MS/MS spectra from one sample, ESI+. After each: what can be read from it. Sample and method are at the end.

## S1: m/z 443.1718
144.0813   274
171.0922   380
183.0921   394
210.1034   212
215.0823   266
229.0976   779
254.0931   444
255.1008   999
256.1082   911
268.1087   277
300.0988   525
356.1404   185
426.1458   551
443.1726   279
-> Ion C25H23N4O4+, likely [M+H]+ of C25H22N4O4; structure open. Estimated probability 0.99. Retention time: 593 s.
Peak assignments: 144.0813 C10H10N+ | 171.0922 C11H11N2+ | 183.0921 C12H11N2+ | 210.1034 C13H12N3+ | 215.0823 C12H11N2O2+ | 229.0976 C13H13N2O2+ | 254.0931 C14H12N3O2+ | 255.1008 C14H13N3O2+• | 256.1082 C14H14N3O2+ | 268.1087 C15H14N3O2+ | 300.0988 C15H14N3O4+ | 356.1404 C22H18N3O2+ (loss of C3H5NO2) | 426.1458 C25H20N3O4+ (loss of NH3) | 443.1726 C25H23N4O4+ precursor

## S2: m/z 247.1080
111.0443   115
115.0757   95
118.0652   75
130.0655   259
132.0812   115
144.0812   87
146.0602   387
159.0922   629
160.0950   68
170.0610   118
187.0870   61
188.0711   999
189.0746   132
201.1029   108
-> Level 3: C13H14N2O3 | [M+H]+ | N-Acetyltryptophan or isomer | CC(=O)NC(Cc1c[nH]c2ccccc12)C(=O)O. Retention time: 597 s.
Peak assignments: 118.0652 C8H8N+ | 130.0655 C9H8N+ | 132.0812 C9H10N+ | 144.0812 C10H10N+ | 146.0602 C9H8NO+ | 159.0922 C10H11N2+ (loss of C3H4O3) | 170.0610 C11H8NO+ (loss of C2H7NO2) | 187.0870 C11H11N2O+ (loss of C2H4O2) | 188.0711 C11H10NO2+ (loss of C2H5NO) | 201.1029 C12H13N2O+ (loss of CH2O2)

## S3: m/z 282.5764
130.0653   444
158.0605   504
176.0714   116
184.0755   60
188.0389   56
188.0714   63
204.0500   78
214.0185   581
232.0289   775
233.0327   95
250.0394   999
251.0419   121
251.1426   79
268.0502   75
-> No annotation. Retention time: 596 s.

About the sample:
Instrument: maXis
Preparation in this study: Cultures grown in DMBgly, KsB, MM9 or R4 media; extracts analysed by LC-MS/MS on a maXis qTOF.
Run type: medium control
Medium: DMBgly
Project: Dataset Creation from GNPS Molcular Networking - Pseudomonas, streptomycetes, and Nocardia spp.
Repository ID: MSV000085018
